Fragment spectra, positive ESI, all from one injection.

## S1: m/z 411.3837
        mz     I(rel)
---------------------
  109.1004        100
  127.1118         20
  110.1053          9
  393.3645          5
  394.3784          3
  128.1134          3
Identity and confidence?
Composition C26H51O3+; not identified further. Retention time: 502 s.
Peak formulas, by exact mass: m/z 127.1118 C8H15O+ | m/z 109.1004 C8H13+

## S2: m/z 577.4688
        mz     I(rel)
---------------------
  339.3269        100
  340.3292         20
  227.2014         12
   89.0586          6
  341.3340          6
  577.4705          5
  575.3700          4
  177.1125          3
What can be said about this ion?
Likely formula C32H64O8 ([M+H]+, ion C32H65O8+). Retention time: 518 s.
Ranked candidates for C32H64O8 [M+H]+: CCCCCCCCCCCCCCCCCCCC(=O)OCCOCCOCCOCCOCCOCCO (in silico), p=0.21 | something else, p=0.79
Peak formulas, by exact mass: m/z 577.4705 C32H65O8+ precursor | m/z 339.3269 C22H43O2+ | m/z 227.2014 C14H27O2+

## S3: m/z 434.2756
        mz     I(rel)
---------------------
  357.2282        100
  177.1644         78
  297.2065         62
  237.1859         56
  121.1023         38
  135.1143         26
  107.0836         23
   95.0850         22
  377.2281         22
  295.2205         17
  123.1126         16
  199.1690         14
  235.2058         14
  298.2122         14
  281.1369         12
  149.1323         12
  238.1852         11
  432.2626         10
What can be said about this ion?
Likely formula C21H36O8 ([M+NH4]+, ion C21H40NO8+). Class: Carboxylic acids and derivatives. Retention time: 341 s.
Ranked candidates for C21H36O8 [M+NH4]+: [7-acetyloxy-4,4-bis(3-acetyloxypropyl)heptyl] acetate, CC(=O)OCCCC(CCCOC(C)=O)(CCCOC(C)=O)CCCOC(C)=O, p=0.07 | [(2S,3S,4R)-2,3,4-triacetyloxytridecyl] acetate, CCCCCCCCCC(OC(C)=O)C(OC(C)=O)C(COC(C)=O)OC(C)=O, p=0.05 | something else, p=0.88
Peak formulas, by exact mass: m/z 357.2282 C19H33O6+ loss of C2H7NO2 | m/z 297.2065 C17H29O4+ | m/z 237.1859 C15H25O2+ | m/z 235.2058 C16H27O+ | m/z 199.1690 C12H23O2+ | m/z 177.1644 C13H21+ | m/z 149.1323 C11H17+ | m/z 95.0850 C7H11+

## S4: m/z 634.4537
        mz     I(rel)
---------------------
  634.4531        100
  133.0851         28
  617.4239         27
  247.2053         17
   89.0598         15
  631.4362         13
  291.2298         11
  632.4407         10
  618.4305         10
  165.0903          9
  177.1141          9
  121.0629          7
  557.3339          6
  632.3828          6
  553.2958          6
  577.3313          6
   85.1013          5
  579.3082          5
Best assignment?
Composition C33H64NO10+; not identified further. Retention time: 382 s.
Peak formulas, by exact mass: m/z 634.4531 C33H64NO10+ precursor | m/z 617.4239 C33H61O10+ loss of NH3 | m/z 291.2298 C19H31O2+ | m/z 247.2053 C17H27O+ | m/z 165.0903 C10H13O2+ | m/z 89.0598 C4H9O2+ | m/z 85.1013 C6H13+

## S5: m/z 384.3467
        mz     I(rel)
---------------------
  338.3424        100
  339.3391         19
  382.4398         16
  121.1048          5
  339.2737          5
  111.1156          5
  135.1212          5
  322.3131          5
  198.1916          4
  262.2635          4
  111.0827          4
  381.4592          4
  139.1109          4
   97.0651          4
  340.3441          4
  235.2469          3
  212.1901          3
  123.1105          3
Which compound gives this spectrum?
Composition C23H46NO3+; not identified further. Retention time: 460 s.
Peak formulas, by exact mass: m/z 338.3424 C22H44NO+ loss of CH2O2 | m/z 139.1109 C9H15O+ | m/z 111.1156 C8H15+

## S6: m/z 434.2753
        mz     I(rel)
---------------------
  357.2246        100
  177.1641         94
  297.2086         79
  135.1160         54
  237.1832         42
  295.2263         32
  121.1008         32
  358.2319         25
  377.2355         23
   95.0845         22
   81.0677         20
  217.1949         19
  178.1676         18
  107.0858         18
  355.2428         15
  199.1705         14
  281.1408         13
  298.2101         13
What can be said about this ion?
Composition C21H40NO8+; not identified further. Class: Carboxylic acids and derivatives. Retention time: 342 s.
Peak formulas, by exact mass: m/z 357.2246 C19H33O6+ loss of C2H7NO2 | m/z 297.2086 C20H27NO+• | m/z 295.2263 C18H31O3+ | m/z 237.1832 C15H25O2+ | m/z 217.1949 C16H25+ | m/z 177.1641 C13H21+ | m/z 135.1160 C10H15+ | m/z 121.1008 C9H13+ | m/z 107.0858 C8H11+ | m/z 95.0845 C7H11+

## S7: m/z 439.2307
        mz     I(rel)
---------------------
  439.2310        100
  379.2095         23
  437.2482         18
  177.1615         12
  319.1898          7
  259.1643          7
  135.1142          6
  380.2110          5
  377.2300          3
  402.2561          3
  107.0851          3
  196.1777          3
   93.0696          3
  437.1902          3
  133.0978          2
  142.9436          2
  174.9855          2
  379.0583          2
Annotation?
Likely formula C21H36O8 ([M+Na]+, ion C21H36NaO8+). Class: Carboxylic acids and derivatives. Retention time: 345 s.
Peak formulas, by exact mass: m/z 439.2310 C21H36NaO8+ precursor | m/z 379.2095 C19H32NaO6+ loss of C2H4O2 | m/z 377.2300 C20H34NaO5+ loss of CH2O3 | m/z 319.1898 C19H27O4+ | m/z 174.9855 C3H4NaO7+ | m/z 107.0851 C8H11+ | m/z 93.0696 C7H9+

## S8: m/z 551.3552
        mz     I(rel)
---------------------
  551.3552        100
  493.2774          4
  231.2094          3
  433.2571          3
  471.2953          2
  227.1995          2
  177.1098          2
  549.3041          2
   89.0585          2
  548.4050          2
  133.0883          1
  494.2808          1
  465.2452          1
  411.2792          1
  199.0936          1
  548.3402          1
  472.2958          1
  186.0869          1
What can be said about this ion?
Likely formula C29H52O8 ([M+Na]+, ion C29H52NaO8+). This ion alone may not settle the call. Retention time: 384 s.
Peak formulas, by exact mass: m/z 551.3552 C29H52NaO8+ precursor | m/z 493.2774 C25H42NaO8+ loss of C4H10 | m/z 471.2953 C25H43O8+ loss of C4H9Na | m/z 465.2452 C23H38NaO8+ loss of C6H14 | m/z 433.2571 C23H38NaO6+ | m/z 231.2094 C17H27+ | m/z 227.1995 C14H27O2+ | m/z 199.0936 C8H16NaO4+

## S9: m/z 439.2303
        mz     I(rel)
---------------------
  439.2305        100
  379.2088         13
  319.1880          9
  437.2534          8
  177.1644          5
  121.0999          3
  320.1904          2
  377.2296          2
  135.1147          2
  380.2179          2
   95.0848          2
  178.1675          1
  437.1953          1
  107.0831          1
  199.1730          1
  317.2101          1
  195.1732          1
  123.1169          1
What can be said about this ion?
Likely formula C21H36O8 ([M+Na]+, ion C21H36NaO8+). Class: Carboxylic acids and derivatives. Retention time: 342 s.
Peak formulas, by exact mass: m/z 439.2305 C21H36NaO8+ precursor | m/z 379.2088 C19H32NaO6+ loss of C2H4O2 | m/z 377.2296 C20H34NaO5+ loss of CH2O3 | m/z 195.1732 C13H23O+ | m/z 177.1644 C13H21+ | m/z 123.1169 C9H15+ | m/z 121.0999 C9H13+ | m/z 95.0848 C7H11+

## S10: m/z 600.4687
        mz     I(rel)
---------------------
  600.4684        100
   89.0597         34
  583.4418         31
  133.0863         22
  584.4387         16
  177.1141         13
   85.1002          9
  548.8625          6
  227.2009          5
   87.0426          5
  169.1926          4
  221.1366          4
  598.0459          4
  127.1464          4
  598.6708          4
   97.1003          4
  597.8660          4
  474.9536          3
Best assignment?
Composition C30H66NO10+; not identified further. Retention time: 393 s.
Peak formulas, by exact mass: m/z 600.4684 C30H66NO10+ precursor | m/z 584.4387 C29H62NO10+ loss of CH4 | m/z 583.4418 C30H63O10+ loss of NH3 | m/z 227.2009 C14H27O2+ | m/z 221.1366 C10H21O5+ | m/z 97.1003 C7H13+ | m/z 89.0597 C4H9O2+ | m/z 85.1002 C6H13+

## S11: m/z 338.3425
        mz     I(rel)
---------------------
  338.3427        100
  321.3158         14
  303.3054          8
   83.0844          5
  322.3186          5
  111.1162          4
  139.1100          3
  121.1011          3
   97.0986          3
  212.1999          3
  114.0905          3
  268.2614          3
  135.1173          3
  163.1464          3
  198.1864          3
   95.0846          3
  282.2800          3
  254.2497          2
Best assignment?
Likely formula C22H43NO ([M+H]+, ion C22H44NO+). Class: Fatty Acyls. Retention time: 501 s.
Peak formulas, by exact mass: m/z 338.3427 C22H44NO+ precursor | m/z 321.3158 C22H41O+ loss of NH3 | m/z 303.3054 C22H39+ loss of H2O + NH3 | m/z 282.2800 C18H36NO+ loss of C4H8 | m/z 268.2614 C17H34NO+ loss of C5H10 | m/z 212.1999 C13H26NO+ | m/z 135.1173 C10H15+ | m/z 121.1011 C9H13+ | m/z 114.0905 C6H12NO+ | m/z 111.1162 C8H15+ | m/z 95.0846 C7H11+ | m/z 83.0844 C6H11+

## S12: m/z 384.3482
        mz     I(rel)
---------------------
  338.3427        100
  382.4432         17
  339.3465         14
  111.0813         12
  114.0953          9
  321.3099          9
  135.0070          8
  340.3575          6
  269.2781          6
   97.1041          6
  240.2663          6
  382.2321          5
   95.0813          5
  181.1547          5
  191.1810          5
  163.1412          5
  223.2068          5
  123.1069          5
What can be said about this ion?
Composition C23H46NO3+; not identified further. Retention time: 462 s.
Ranked candidates for C23H45NO3 [M+H]+: 2-amino-8-oxotricosanoic acid, CCCCCCCCCCCCCCCC(=O)CCCCCC(N)C(=O)O, p=0.13 | something else, p=0.87
Peak formulas, by exact mass: m/z 340.3575 C22H46NO+ loss of CO2 | m/z 338.3427 C22H44NO+ loss of CH2O2

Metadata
Sample origin: Homo sapiens
MS platform: maXis
Study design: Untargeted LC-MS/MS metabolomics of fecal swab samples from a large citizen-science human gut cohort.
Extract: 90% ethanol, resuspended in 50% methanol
Material: feces
Project: AmericanGut3K dataset
